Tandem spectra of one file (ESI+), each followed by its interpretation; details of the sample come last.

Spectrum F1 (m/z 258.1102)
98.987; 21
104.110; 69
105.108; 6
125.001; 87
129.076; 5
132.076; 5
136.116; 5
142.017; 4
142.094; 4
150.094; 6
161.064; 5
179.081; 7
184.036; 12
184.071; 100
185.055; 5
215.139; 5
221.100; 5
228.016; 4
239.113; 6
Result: Composition C8H21NO6P+; not identified further. Estimated probability 1.00. Eluted at 0.3 min.
Peak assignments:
125.001 C2H6O4P+
184.036 C4H11NO5P+ loss of C4H10O
184.071 C5H15NO4P+ loss of C3H6O2
185.055 C5H14O5P+ loss of C3H7NO

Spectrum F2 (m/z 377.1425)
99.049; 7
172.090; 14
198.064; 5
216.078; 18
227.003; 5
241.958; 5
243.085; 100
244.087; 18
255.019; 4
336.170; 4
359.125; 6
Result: [M+H]+ of C17H20N4O6: Riboflavin, Cc1cc2nc3c(=O)[nH]c(=O)nc-3n(CC(O)C(O)C(O)CO)c2cc1C. Likely class: Pteridines and derivatives. Estimated probability 0.93. Eluted at 2.7 min.
Structure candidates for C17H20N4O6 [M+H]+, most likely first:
Riboflavin, Cc1cc2nc3c(=O)[nH]c(=O)nc-3n(CC(O)C(O)C(O)CO)c2cc1C (93%)
none of these (7%)
Peak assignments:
198.064 C11H8N3O+
216.078 C11H10N3O2+

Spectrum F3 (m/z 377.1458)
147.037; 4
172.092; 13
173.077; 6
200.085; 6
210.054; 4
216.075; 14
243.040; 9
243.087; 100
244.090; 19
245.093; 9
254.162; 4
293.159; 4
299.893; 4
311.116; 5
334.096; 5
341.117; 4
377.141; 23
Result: [M+H]+ of C17H20N4O6: Riboflavin, Cc1cc2nc3c(=O)[nH]c(=O)nc-3n(CC(O)C(O)C(O)CO)c2cc1C. Estimated probability 0.91. Eluted at 2.8 min.
Structure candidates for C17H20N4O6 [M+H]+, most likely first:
Riboflavin, Cc1cc2nc3c(=O)[nH]c(=O)nc-3n(CC(O)C(O)C(O)CO)c2cc1C (91%)
none of these (9%)
Peak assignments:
200.085 C4H14N3O6+
210.054 C13H8NO2+
216.075 C11H10N3O2+
243.040 C12H7N2O4+
293.159 C14H21N4O3+ loss of C3O3
311.116 C16H15N4O3+ loss of CH6O3
377.141 C17H21N4O6+ (precursor)

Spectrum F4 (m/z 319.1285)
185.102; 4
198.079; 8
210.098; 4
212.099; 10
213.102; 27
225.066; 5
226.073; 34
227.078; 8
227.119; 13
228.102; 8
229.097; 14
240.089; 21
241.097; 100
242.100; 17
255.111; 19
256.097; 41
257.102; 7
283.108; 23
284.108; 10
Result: C16H19N2O5+; most likely C16H18N2O5 as [M+H]+. No structure assigned. Estimated probability 0.94. Eluted at 3.3 min.
Structure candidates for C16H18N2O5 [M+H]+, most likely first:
C=CC1=C(C)C(O)(C=C2NC(=O)C(CCC(=O)O)=C2C)NC1=O (10%)
C=CC1=C(C)C(=O)NC1(O)C=C1NC(=O)C(CCC(=O)O)=C1C (8%)
C=CC1=C(C)C(=O)NC1=CC1(O)NC(=O)C(CCC(=O)O)=C1C (5%)
none of these (77%)
Peak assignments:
213.102 C13H13N2O+
225.066 C13H9N2O2+ loss of C3H10O3
227.119 C14H15N2O+ loss of C2H4O4
228.102 C14H14NO2+ loss of C2H5NO3
229.097 C13H13N2O2+ loss of C3H6O3
241.097 C14H13N2O2+ loss of C2H6O3
255.111 C15H15N2O2+ loss of CH2O2 + H2O
256.097 C15H14NO3+ loss of CH5NO2
283.108 C16H15N2O3+ loss of 2 H2O

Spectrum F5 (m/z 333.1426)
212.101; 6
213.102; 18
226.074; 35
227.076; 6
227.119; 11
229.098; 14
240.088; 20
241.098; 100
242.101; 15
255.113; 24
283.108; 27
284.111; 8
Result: C17H21N2O5+; most likely C17H20N2O5 as [M+H]+. No structure assigned. Estimated probability 0.94. Eluted at 3.7 min.
Peak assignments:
213.102 C13H13N2O+
227.119 C14H15N2O+
229.098 C13H13N2O2+
240.088 C11H14NO5+ loss of C6H7N
241.098 C14H13N2O2+ loss of C3H8O3
255.113 C15H15N2O2+ loss of C2H6O3
283.108 C16H15N2O3+ loss of CH6O2

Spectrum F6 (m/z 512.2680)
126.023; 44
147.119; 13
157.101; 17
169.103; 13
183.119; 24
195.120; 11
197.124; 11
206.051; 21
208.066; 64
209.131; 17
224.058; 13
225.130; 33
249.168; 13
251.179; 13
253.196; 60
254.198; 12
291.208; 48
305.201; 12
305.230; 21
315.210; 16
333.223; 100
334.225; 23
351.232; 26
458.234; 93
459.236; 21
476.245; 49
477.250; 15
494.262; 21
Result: Composition C26H42NO7S+; not identified further. Likely class: Steroids and steroid derivatives. Estimated probability 0.96. Eluted at 3.7 min.
Peak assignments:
126.023 C2H8NO3S+
147.119 C8H19S+
157.101 C12H13+
183.119 C11H19S+
195.120 C12H19S+
209.131 C16H17+
224.058 C7H14NO5S+
225.130 C13H21OS+
251.179 C19H23+
458.234 C26H36NO4S+ loss of 3 H2O
476.245 C26H38NO5S+ loss of 2 H2O
494.262 C26H40NO6S+ loss of H2O

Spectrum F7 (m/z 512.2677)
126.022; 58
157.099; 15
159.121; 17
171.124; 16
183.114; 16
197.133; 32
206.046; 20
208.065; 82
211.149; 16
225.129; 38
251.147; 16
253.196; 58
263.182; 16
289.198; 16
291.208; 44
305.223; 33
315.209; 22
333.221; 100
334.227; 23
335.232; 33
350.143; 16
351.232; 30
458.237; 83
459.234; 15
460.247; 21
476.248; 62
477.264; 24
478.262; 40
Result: Composition C26H42NO7S+; not identified further. Estimated probability 0.99. Eluted at 3.7 min.
Peak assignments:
126.022 C2H8NO3S+
157.099 C12H13+
159.121 C9H19S+
197.133 C15H17+
208.065 C7H14NO4S+
305.223 C23H29+
315.209 C24H27+
350.143 C18H24NO4S+
458.237 C26H36NO4S+ loss of 3 H2O
476.248 C26H38NO5S+ loss of 2 H2O

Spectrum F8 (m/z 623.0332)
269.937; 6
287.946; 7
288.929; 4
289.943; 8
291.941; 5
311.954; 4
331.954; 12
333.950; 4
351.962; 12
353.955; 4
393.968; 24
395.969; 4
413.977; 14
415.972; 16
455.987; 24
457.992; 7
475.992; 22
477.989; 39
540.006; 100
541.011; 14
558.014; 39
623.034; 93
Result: Not annotated. Eluted at 3.8 min.

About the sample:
Source given for the study: animalia
Mass spectrometer: maXis
Preparation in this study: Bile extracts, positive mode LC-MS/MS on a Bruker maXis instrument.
Method: positive mode LC-MS/MS, maXis
Material: bile
Data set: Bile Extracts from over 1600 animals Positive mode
Keywords: Bile Acids, Animals, Bile Salts
